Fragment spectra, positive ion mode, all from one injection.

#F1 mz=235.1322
strong: 57.070 [C4H9+ (C10H10O3 lost)], 179.106 [C11H15O2+ (C3H4O lost)], 235.133 [precursor]
medium: 95.085 [C7H11+ (C7H8O3 lost)], 105.070 [C8H9+ (C6H10O3 lost)], 119.085 [C9H11+ (C5H8O3 lost)], 123.044 [C7H7O2+ (C7H12O lost)], 139.039 [C7H7O3+ (C7H12 lost)], 142.077, 147.116 [C11H15+ (C3H4O3 lost)], 157.101 [C12H13+ (C2H6O3 lost)], 159.116 [C12H15+ (C2H4O3 lost)], 161.096 [C11H13O+ (C3H6O2 lost)], 163.148 [C12H19+ (C2O3 lost)], 175.111 [C12H15O+ (C2H4O2 lost)], 180.109, 185.095 [C13H13O+ (CH6O2 lost)], 189.127 [C13H17O+ (CH2O2 lost)], 191.070 [C11H11O3+ (C3H8 lost)], 193.122 [C12H17O2+ (C2H2O lost)], 203.106 [C13H15O2+ (CH4O lost)], 217.085
Annotation: Ion formula C14H19O3+; adduct and structure open. RT = 6.5 min

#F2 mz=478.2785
strong: 85.101 [C6H13+], 132.102 [C6H14NO2+], 161.132 [C12H17+], 186.112 [C9H16NO3+], 214.107 [C10H16NO4+], 241.158 [C17H21O+], 257.153 [C17H21O2+], 275.164 [C17H23O3+], 360.216 [C21H30NO4+ (C5H10O3 lost)], 442.257 [C26H36NO5+ (2 H2O lost)]
medium: 98.096 [C6H12N+], 114.091 [C6H12NO+], 144.102 [C7H14NO2+], 172.096 [C8H14NO3+], 173.096 [C12H13O+], 187.112 [C13H15O+], 191.106 [C12H15O2+], 203.106 [C13H15O2+], 209.117 [C12H17O3+], 247.169 [C16H23O2+], 438.260 [C24H38O7+•], 460.267 [C26H38NO6+ (H2O lost)]
Annotation: Ion C26H40NO7+, likely [M+H]+ of C26H39NO7; structure open. RT = 6.5 min

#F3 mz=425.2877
strong: 67.054 [C5H7+], 81.070 [C6H9+], 93.070 [C7H9+], 95.085 [C7H11+], 97.028 [C5H5O2+], 107.085 [C8H11+], 109.101 [C8H13+], 121.101, 123.116 [C9H15+], 127.039 [C6H7O3+], 135.116 [C10H15+], 149.132 [C11H17+], 389.267 [C24H37O4+ (2 H2O lost)], 408.251
medium: 69.070 [C5H9+], 81.033 [C5H5O+], 83.085 [C6H11+], 115.039 [C5H7O3+], 119.085 [C9H11+], 139.039 [C7H7O3+], 145.101 [C11H13+], 371.257 [C24H35O3+ (3 H2O lost)]
Annotation: Ion formula C24H41O6+; adduct and structure open. Likely class: Prenol lipids. RT = 6.5 min

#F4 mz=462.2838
strong: 125.023 [C6H5O3+], 170.117 [C9H16NO2+], 182.117 [C10H16NO2+], 214.107 [C10H16NO4+], 410.267
medium: 69.070 [C5H9+], 95.085 [C7H11+], 119.085 [C9H11+], 145.101 [C11H13+], 159.116 [C12H15+], 161.132 [C12H17+], 168.101 [C9H14NO2+], 186.112 [C9H16NO3+], 213.163 [C16H21+], 215.110, 231.174 [C16H23O+], 380.257 [C25H34NO2+ (CH6O4 lost)], 398.268 [C25H36NO3+ (CH2O2 + H2O lost)], 408.252 [C26H34NO3+ (3 H2O lost)], 426.262 [C26H36NO4+ (2 H2O lost)], 444.273 [C26H38NO5+ (H2O lost)], 462.283 [precursor]
Annotation: Ion C26H40NO6+, likely [M+H]+ of C26H39NO6; structure open. RT = 6.5 min

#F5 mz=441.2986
strong: 67.054 [C5H7+], 69.070 [C5H9+], 81.070 [C6H9+], 83.085 [C6H11+], 93.070 [C7H9+], 95.085 [C7H11+], 99.080 [C6H11O+], 107.085 [C8H11+], 109.101 [C8H13+], 119.085 [C9H11+], 121.101, 123.116 [C9H15+], 135.117 [C10H15+], 163.148 [C12H19+], 173.096 [C12H13O+], 214.107, 325.177, 349.251 [C25H33O+ (C3H8O3 lost)], 367.262 [C25H35O2+ (C3H6O2 lost)], 423.289 [C28H39O3+ (H2O lost)], 441.300 [precursor]
medium: 139.039 [C7H7O3+]
Annotation: Formula only (level 4): ion C28H41O4+; adduct uncertain. RT = 6.5 min

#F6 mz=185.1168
strong: 67.054 [C5H7+ (C5H10O3 lost)], 81.070 [C6H9+ (C4H8O3 lost)], 93.070 [C7H9+ (C3H8O3 lost)], 121.101, 123.116 [C9H15+ (CH2O3 lost)], 167.106 [C10H15O2+ (H2O lost)], 185.117 [precursor]
medium: 57.070 [C4H9+ (C6H8O3 lost)], 79.054 [C6H7+ (C4H10O3 lost)], 95.085 [C7H11+ (C3H6O3 lost)], 102.055, 102.091, 122.104, 125.059 [C7H9O2+ (C3H8O lost)], 139.075 [C8H11O2+ (C2H6O lost)], 139.111 [C9H15O+ (CH2O2 lost)], 149.096 [C10H13O+ (2 H2O lost)], 167.070
weak: 82.073, 97.064 [C6H9O+ (C4H8O2 lost)], 111.044, 131.085 [C10H11+ (3 H2O lost)]
Annotation: Ion C10H17O3+, likely [M+H]+ of C10H16O3; structure open. RT = 6.5 min

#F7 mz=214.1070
strong: 172.096 [C8H14NO3+ (C2H2O lost)], 214.107 [precursor]
medium: 57.070 [C4H9+ (C6H7NO4 lost)], 145.101, 173.132, 196.096 [C10H14NO3+ (H2O lost)]
weak: 69.070, 81.070, 85.065 [C5H9O+ (C5H7NO3 lost)], 86.096 [C5H12N+ (C5H4O4 lost)], 88.075, 95.085, 97.065 [C6H9O+ (C4H7NO3 lost)], 112.075, 117.069, 133.101, 140.034 [C6H6NO3+ (C4H10O lost)], 149.940, 154.086, 155.070, 159.116, 173.100
Annotation: Ion C10H16NO4+, likely [M+H]+ of C10H15NO4; structure open. RT = 6.6 min

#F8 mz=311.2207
strong: 55.018 [C3H3O+], 55.054 [C4H7+], 67.054 [C5H7+], 69.070 [C5H9+], 81.070 [C6H9+], 93.070 [C7H9+], 95.085 [C7H11+], 97.101 [C7H13+], 107.085 [C8H11+], 109.101 [C8H13+], 125.096 [C8H13O+ (C10H18O3 lost)], 151.111 [C10H15O+ (C8H16O3 lost)], 177.127 [C12H17O+ (C6H14O3 lost)], 275.200 [C18H27O2+ (2 H2O lost)], 293.210 [C18H29O3+ (H2O lost)]
medium: 79.054 [C6H7+], 83.085 [C6H11+], 119.085 [C9H11+ (C9H20O4 lost)], 121.101, 133.101 [C10H13+ (C8H18O4 lost)], 137.096 [C9H13O+ (C9H18O3 lost)], 257.189 [C18H25O+ (3 H2O lost)]
Annotation: Ion formula C18H31O4+; adduct and structure open. RT = 6.6 min

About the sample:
Organism or sample type: Alternaria
Instrument: Q Exactive
Sample: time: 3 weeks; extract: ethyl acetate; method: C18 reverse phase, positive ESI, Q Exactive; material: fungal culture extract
Dataset: Chemical and Genetic Fungal Diversity
Accession: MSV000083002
